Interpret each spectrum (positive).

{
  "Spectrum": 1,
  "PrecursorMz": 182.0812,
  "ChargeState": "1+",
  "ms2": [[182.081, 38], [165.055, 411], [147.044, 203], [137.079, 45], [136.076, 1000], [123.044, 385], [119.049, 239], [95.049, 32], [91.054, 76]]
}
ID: Neutral losses: H3N (ammonia) to 165.055, CH2O2 (formic acid (or H2O + CO)) to 136.076. Diagnostic: 136.076 tyrosine immonium. Tyrosine, C9H11NO3, [M+H]+, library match (level 2). SMILES NC(Cc1ccc(O)cc1)C(=O)O. Observed at 19 s.

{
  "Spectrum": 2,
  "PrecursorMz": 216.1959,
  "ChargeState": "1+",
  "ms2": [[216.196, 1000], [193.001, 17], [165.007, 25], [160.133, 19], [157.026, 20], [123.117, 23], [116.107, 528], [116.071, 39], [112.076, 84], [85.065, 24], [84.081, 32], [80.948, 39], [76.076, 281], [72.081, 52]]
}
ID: Fragment formulas: 116.107 C6H14NO+, 112.076 C6H10NO+, 76.076 C3H10NO+, 72.081 C4H10N+. Likely formula C12H25NO2 ([M+H]+, ion C12H26NO2+). Observed at 28 s.
Chance of each structure: 0.13 1-(2-hydroxypropyl)-2,2,6,6-tetramethylpiperidin-4-ol, CC(O)CN1C(C)(C)CC(O)CC1(C)C as [M+H]+; 0.11 1-(3-hydroxypropyl)-2,2,6,6-tetramethylpiperidin-4-ol, CC1(C)CC(O)CC(C)(C)N1CCCO as [M+H]+ (in silico); 0.04 CC1(C)CC(O)CC(C)(C)[N+]1(C)CCO as [M]+; 0.04 1-(2-methoxyethyl)-2,2,6,6-tetramethylpiperidin-4-ol, COCCN1C(C)(C)CC(O)CC1(C)C as [M+H]+; 0.68 none of these

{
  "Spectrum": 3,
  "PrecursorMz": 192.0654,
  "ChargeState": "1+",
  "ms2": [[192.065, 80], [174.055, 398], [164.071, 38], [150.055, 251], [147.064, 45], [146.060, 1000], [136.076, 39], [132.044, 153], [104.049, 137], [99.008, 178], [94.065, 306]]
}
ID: Assigned ions: 174.055 C10H8NO2+, 150.055 C8H8NO2+, 146.060 C9H8NO+, 94.065 C6H8N+. Ion formula C10H10NO3+; adduct and structure open. Observed at 29 s.

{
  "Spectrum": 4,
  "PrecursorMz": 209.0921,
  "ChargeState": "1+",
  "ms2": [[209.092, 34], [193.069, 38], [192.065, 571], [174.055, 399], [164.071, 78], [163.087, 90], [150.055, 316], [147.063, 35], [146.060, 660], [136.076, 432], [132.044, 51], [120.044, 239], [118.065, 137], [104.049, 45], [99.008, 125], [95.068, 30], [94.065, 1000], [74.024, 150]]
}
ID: Fragments: 146.060 C9H8NO+, 94.065 C6H8N+. [M+H]+ of Kynurenine (C10H12N2O3); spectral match. Nc1ccccc1C(=O)CC(N)C(=O)O. Compound class: Organic oxygen compounds / Organooxygen compounds. Observed at 29 s.

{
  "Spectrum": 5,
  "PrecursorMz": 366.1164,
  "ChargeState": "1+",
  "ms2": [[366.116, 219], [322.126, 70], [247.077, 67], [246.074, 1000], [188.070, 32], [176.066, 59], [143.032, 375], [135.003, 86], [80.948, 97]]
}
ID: Assigned ions: 322.126 C14H21NNaO6+, 246.074 C11H13NNaO4+, 143.032 C4H8NaO4+. Likely formula C15H21NO8 ([M+Na]+, ion C15H21NNaO8+). Observed at 25 s.
Chance of each structure for C15H21NO8 [M+Na]+: 0.09 O=CC(NC(Cc1ccc(O)cc1)C(=O)O)C(O)C(O)C(O)CO (in silico); 0.07 N-(1-deoxy-fructopyranos-1-yl)-tyrosine betaine, O=C(O)C(Cc1ccc(O)cc1)NCC1(O)OCC(O)C(O)C1O; 0.03 O=C(O)C(Cc1ccc(O)cc1)N=CC(O)C(O)C(O)C(O)CO (in silico); 0.81 none of these

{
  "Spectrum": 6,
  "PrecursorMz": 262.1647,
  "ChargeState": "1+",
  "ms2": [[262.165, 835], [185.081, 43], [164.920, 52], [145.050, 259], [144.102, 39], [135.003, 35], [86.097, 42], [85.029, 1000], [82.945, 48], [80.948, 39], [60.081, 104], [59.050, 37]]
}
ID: Fragments: 145.050 C6H9O4+, 85.029 C4H5O2+, 60.081 C3H10N+. CAR 5:0;O, C12H23NO5, [M+H]+; acylcarnitine by its class-specific fragments. Observed at 24 s.

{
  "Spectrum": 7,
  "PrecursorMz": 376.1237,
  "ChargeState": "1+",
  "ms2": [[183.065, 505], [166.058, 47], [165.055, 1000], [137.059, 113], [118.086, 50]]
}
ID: Main product ions: 183.065 C9H11O4+, 165.055 C9H9O3+. Likely formula C15H18O10 ([M+NH4]+, ion C15H22NO10+). Observed at 34 s.
Chance of each structure for C15H18O10 [M+NH4]+: 0.08 O=C(O)CCc1cc(O)cc(OC2OC(C(=O)O)C(O)C(O)C2O)c1; 0.03 O=C(CCc1cc(O)cc(O)c1)OC1OC(C(=O)O)C(O)C(O)C1O (in silico); 0.89 none of these

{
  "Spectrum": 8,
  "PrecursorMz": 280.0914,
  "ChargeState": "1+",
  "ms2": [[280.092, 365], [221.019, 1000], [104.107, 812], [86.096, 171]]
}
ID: Fragments: 221.019 C5H11NaO6P+, 104.107 C5H14NO+, 86.096 C5H12N+. C8H20NO6P, seen as [M+Na]+; assigned to Glycero-3-phosphocholine, C[N+](C)(C)CCOP(=O)([O-])OCC(O)CO. Class: Glycerophospholipids. Observed at 14 s.
Chance of each structure for C8H20NO6P [M+Na]+: 0.98 Glycero-3-phosphocholine, C[N+](C)(C)CCOP(=O)([O-])OCC(O)CO; 0.02 none of these

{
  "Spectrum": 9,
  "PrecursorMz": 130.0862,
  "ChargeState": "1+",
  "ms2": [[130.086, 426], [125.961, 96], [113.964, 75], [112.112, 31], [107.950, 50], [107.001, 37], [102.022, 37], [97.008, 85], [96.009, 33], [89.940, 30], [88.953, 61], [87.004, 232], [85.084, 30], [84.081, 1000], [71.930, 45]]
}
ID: Likely formula C6H11NO2 ([M+H]+, ion C6H12NO2+). Observed at 13 s.
Chance of each structure for C6H11NO2 [M+H]+: 0.48 Pipecolic acid, O=C(O)C1CCCCN1; 0.04 N-Methyl-L-proline, CN1CCCC1C(=O)O; 0.48 none of these

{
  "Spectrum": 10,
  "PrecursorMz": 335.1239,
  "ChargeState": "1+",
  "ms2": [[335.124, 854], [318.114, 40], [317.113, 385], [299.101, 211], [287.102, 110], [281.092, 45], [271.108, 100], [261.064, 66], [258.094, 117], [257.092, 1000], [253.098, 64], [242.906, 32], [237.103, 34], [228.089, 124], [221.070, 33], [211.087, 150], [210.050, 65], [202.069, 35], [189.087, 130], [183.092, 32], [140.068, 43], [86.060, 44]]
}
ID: Likely formula C16H18N2O6 ([M+H]+, ion C16H19N2O6+). Observed at 33 s.

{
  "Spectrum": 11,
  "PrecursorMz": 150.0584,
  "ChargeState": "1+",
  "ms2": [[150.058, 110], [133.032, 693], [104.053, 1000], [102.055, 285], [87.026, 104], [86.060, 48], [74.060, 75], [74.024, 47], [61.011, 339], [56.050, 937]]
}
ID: The precursor loses H3N (ammonia) to 133.032, CH2O2 (formic acid (or H2O + CO)) to 104.053, CH4S (methanethiol) to 102.055. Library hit: Methionine; C5H11NO2S; [M+H]+; C(CC(N)C(=O)O)SC. Observed at 21 s.

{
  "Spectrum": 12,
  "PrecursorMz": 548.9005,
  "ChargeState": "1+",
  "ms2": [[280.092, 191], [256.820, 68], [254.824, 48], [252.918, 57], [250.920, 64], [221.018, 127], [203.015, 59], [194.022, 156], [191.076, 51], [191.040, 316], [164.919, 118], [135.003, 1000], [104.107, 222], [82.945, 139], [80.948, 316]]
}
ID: No confident match or formula. Observed at 19 s.

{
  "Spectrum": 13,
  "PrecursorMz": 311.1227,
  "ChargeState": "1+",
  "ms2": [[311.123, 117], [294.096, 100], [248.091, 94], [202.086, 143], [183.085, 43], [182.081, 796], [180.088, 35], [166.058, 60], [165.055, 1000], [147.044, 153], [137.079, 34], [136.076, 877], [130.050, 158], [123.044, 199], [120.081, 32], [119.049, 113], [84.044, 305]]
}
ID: Assigned ions: 182.081 C9H12NO3+, 165.055 C9H9O3+, 136.076 C8H10NO+, 130.050 C5H8NO3+, 123.044 C7H7O2+, 84.044 C4H6NO+. Glutamyltyrosine, C14H18N2O6, [M+H]+, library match (level 2). SMILES NC(CCC(O)=NC(Cc1ccc(O)cc1)C(=O)O)C(=O)O. Observed at 31 s.

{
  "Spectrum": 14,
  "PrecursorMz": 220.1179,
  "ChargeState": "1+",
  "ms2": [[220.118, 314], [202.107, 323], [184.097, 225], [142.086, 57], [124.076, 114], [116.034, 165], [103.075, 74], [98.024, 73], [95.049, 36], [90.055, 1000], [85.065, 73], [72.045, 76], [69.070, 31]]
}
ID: Fragment formulas: 202.107 C9H16NO4+, 184.097 C9H14NO3+, 90.055 C3H8NO2+. Level 2: pantothenic acid | C9H17NO5 | [M+H]+ | CC(C)(CO)C(O)C(=O)NCCC(=O)O. (Organic oxygen compounds > Organooxygen compounds). Observed at 32 s.

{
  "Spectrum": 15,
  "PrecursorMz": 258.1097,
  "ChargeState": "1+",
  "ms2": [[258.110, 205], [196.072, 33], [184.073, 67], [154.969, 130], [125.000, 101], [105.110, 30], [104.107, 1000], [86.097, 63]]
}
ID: The precursor loses C3H6O2 (methyl acetate or propionic acid) to 184.073. Marker ions: 184.073 phosphocholine head group, 104.107 choline. [M]+ of Glycero-3-phosphocholine (C8H21NO6P); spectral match. C[N+](C)(C)CCOP(=O)(O)OCC(O)CO. Compound class: Lipids and lipid-like molecules > Glycerophospholipids. Observed at 20 s.

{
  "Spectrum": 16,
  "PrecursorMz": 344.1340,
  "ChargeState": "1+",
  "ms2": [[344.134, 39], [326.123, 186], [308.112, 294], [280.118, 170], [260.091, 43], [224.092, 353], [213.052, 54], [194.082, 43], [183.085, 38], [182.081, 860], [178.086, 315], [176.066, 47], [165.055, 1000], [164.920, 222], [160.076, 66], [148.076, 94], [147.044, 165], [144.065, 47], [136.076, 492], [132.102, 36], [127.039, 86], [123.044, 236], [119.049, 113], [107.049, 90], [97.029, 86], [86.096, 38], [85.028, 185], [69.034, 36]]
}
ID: Fragments: 224.092 C11H14NO4+, 182.081 C9H12NO3+, 165.055 C9H9O3+, 136.076 C8H10NO+. Ion formula C15H22NO8+; adduct and structure open. Class: Carboxylic acids and derivatives. Observed at 24 s.

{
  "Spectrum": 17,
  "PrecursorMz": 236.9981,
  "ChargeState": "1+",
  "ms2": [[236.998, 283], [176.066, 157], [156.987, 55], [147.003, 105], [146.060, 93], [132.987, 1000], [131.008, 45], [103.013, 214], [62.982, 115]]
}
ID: No annotation. Observed at 22 s.

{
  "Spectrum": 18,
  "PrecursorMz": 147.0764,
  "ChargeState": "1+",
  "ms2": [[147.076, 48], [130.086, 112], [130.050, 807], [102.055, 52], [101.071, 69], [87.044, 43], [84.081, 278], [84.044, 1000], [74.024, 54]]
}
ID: Fragment formulas: 130.050 C5H8NO3+, 84.044 C4H6NO+. Putatively Glutamine (C5H10N2O3, [M+H]+): NC(=O)CCC(N)C(=O)O. Observed at 19 s.

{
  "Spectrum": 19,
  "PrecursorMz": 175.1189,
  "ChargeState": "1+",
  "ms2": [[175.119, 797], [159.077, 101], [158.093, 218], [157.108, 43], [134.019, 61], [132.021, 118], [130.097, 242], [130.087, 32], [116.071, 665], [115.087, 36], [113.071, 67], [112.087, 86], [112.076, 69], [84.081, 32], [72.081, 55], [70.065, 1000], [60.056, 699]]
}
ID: Neutral losses: H3N (ammonia) to 158.093. Neutral formula C6H14N4O2 ([M+H]+); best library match Arginine, SMILES N=C(N)NCCCC(N)C(=O)O. Observed at 15 s.

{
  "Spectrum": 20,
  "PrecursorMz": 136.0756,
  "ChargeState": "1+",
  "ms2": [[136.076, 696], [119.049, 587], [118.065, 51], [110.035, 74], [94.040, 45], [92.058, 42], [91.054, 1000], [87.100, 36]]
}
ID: Peaks explained: 119.049 C8H7O+, 91.054 C7H7+. Ion formula C8H10NO+; adduct and structure open. May be an in-source fragment. Observed at 21 s.

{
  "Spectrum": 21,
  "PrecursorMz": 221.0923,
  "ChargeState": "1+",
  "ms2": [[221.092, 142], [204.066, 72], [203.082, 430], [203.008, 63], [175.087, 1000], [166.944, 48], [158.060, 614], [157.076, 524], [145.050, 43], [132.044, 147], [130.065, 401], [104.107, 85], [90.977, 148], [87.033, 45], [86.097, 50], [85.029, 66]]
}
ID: Assigned ions: 203.082 C11H11N2O2+, 175.087 C10H11N2O+, 158.060 C10H8NO+, 157.076 C10H9N2+. Likely formula C11H12N2O3 ([M+H]+, ion C11H13N2O3+). Observed at 25 s.
Chance of each structure for C11H12N2O3 [M+H]+: 0.33 Oxindolylalanine, NC(CC1C(=O)Nc2ccccc21)C(=O)O; 0.12 O=C(O)C1CC2(O)c3ccccc3NC2N1; 0.05 O=CC1CC2(O)c3ccccc3NC2(O)N1; 0.50 none of these

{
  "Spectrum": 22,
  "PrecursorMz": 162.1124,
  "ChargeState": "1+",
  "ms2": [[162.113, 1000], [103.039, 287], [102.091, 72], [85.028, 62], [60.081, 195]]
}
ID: Ion formula C7H16NO3+; adduct and structure open. Observed at 15 s.
